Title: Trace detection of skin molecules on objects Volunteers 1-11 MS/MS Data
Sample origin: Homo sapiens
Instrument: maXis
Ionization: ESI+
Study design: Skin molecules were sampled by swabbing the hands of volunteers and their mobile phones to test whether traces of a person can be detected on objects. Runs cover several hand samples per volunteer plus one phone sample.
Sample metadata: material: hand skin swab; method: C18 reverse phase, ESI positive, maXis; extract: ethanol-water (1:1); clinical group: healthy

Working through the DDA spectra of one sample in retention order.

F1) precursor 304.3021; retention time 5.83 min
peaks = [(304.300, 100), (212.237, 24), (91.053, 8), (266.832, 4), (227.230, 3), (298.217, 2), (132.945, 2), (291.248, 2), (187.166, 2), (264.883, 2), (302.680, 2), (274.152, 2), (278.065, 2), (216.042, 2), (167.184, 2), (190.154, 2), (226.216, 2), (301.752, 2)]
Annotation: The ion is C21H38N+.
Peaks:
- 91.053 C7H7+
- 212.237 C14H30N+
- 304.300 C21H38N+ precursor

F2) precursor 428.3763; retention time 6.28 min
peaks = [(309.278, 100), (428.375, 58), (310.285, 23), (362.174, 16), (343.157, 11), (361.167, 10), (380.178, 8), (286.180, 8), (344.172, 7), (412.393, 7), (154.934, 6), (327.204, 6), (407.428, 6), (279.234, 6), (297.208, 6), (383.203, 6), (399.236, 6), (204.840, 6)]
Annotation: The ion is C25H50NO4+.
Peaks:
- 309.278 C20H37O2+
- 428.375 C25H50NO4+ precursor

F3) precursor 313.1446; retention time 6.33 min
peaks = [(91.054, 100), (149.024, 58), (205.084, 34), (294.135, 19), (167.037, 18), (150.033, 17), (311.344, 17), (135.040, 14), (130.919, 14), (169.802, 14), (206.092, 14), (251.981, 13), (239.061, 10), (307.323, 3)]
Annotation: Benzyl butyl phthalate, CCCCOC(=O)c1ccccc1C(=O)OCc1ccccc1 or a close isomer (C19H20O4, [M+H]+).
Peaks:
- 91.054 C7H7+
- 149.024 C8H5O3+
- 205.084 C12H13O3+
Candidates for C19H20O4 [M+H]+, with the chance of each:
- Benzyl butyl phthalate, CCCCOC(=O)c1ccccc1C(=O)OCc1ccccc1 (0.44)
- something else (0.56)

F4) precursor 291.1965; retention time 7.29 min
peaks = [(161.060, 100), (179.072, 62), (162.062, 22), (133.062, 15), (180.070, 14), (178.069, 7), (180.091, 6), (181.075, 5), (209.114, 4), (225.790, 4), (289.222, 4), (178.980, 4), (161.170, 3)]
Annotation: C18H26O3, seen as [M+H]+. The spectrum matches Octinoxate, CCCCC(CC)COC(=O)C=Cc1ccc(OC)cc1 (MSI level 2).
Peaks:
- 161.060 C10H9O2+

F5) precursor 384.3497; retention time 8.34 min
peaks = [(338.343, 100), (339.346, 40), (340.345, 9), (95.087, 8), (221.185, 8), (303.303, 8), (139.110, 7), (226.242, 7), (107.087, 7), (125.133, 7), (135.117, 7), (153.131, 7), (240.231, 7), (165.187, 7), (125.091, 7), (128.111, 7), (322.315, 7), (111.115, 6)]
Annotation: The ion is C23H46NO3+.
Peaks:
- 125.133 C9H17+
- 135.117 C10H15+
- 240.231 C15H30NO+
- 303.303 C22H39+
- 338.343 C22H44NO+
